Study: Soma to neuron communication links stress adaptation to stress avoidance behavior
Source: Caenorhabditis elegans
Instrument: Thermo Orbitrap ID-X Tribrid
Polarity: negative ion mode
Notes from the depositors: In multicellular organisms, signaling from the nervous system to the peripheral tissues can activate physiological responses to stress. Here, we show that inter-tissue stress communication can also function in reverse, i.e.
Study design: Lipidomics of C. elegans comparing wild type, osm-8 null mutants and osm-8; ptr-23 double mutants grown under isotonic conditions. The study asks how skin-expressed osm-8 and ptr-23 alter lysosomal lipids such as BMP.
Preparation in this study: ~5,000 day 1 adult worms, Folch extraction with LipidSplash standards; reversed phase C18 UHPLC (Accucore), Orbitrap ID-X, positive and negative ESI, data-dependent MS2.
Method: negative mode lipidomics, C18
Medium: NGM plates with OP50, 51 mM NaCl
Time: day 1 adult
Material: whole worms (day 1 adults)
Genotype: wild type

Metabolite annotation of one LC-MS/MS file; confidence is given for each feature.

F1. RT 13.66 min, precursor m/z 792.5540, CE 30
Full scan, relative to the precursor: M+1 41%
{[303.2333] 9999 C20H31O2-; [309.2806] 3689 C20H37O2-; [495.4613] 1398; [563.4120] 1733 C33H58NO4P-•; [584.7371] 1426}
Annotation: Likely formula C45H80NO8P ([M-H]-, ion C45H79NO8P-). Class: Glycerophospholipids.

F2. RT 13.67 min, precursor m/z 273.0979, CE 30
{[57.0345] 2298 C3H5O-; [59.0138] 9506 C2H3O2-; [73.0293] 1257 C3H5O2-; [87.0086] 5698 C3H3O3-; [97.0657] 1091 C6H9O-; [99.0450] 1080 C5H7O2-; [113.0607] 1798 C6H9O2-; [169.0869] 2470 C9H13O3-; [213.0766] 9999 C10H13O5- (loss of C2H4O2); [273.0982] 7428 precursor}
Annotation: The ion is C12H17O7-.

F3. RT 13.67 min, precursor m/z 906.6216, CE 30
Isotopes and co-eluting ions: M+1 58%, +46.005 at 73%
{[101.0918] 509; [121.0303] 864 C7H5O2-; [257.2276] 1542 C19H29-; [301.2174] 9999 C20H29O2-; [323.2953] 5707 C21H39O2-; [363.8143] 550; [548.3766] 550; [832.5830] 3144}
Annotation: Fragments are those of a phosphatidylcholine. Mass fits PC 20:5_21:1, C49H86NO8P, as [M+CH3COO]-.

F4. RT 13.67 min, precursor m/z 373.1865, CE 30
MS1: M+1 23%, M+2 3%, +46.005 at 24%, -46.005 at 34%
{[59.0138] 9999 C2H3O2-; [87.0090] 2041 C3H3O3-; [87.0455] 2219 C4H7O2-; [97.0663] 3413 C6H9O-; [148.8852] 1559}
Annotation: The ion is C18H29O8-.

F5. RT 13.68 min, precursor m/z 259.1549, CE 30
{[57.0345] 2234 C3H5O-; [58.9102] 1567; [59.0138] 7966 C2H3O2-; [73.0296] 2329 C3H5O2-; [81.9112] 1689; [87.0085] 9999 C3H3O3-; [119.0894] 1597; [143.0713] 2997 C7H11O3-; [259.1562] 5000 precursor}
Annotation: The ion is C13H23O5-.

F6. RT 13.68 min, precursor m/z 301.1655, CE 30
{[57.0345] 2440 C3H5O-; [59.0138] 9999 C2H3O2-; [87.0090] 3396 C3H3O3-; [131.0571] 1594; [195.1859] 1817}
Annotation: The ion is C15H25O6-.

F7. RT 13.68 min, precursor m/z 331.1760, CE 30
{[59.0139] 9999 C2H3O2-; [72.9876] 886; [87.0090] 1147 C3H3O3-; [131.9798] 898; [175.0618] 923 C7H11O5-; [271.1203] 1745}
Annotation: The ion is C16H27O7-.

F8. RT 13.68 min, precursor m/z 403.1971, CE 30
{[57.0349] 2966 C3H5O-; [59.0138] 9999 C2H3O2-; [76.1083] 2125; [97.0659] 3357 C6H9O-; [99.0453] 3520 C5H7O2-; [113.0610] 4260 C6H9O2-; [284.7926] 2588}
Annotation: The ion is C19H31O9-.

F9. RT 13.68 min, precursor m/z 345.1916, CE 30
{[57.0348] 2235 C3H5O-; [59.0137] 9999 C2H3O2-; [87.0091] 3044 C3H3O3-}
Annotation: The ion is C17H29O7-.

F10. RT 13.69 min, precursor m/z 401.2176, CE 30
{[59.0139] 9999 C2H3O2-; [70.0816] 2661; [97.0677] 2744; [364.8242] 2978}
Annotation: The ion is C20H33O8-.

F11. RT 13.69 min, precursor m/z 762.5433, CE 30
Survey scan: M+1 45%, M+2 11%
{[154.0269] 480 C3H9NO4P-; [257.2270] 2827 C19H29-; [301.2173] 9999 C20H29O2-; [460.3198] 622 C24H47NO5P-; [478.3330] 3000; [726.8384] 506; [762.5460] 1699 precursor}
Annotation: Likely formula C44H78NO7P ([M-H]-, ion C44H77NO7P-). Class: Glycerophospholipids.

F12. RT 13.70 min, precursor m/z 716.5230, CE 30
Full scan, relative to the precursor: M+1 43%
{[227.2010] 992 C14H27O2-; [241.2167] 626 C15H29O2-; [253.2176] 724 C16H29O2-; [267.2329] 9999 C17H31O2-; [268.2357] 579; [269.2486] 2810 C17H33O2-; [281.2513] 553; [295.2653] 494; [309.2811] 1787; [716.5277] 1293 precursor}
Annotation: Likely formula C39H76NO8P ([M-H]-, ion C39H75NO8P-). Class: Glycerophospholipids.
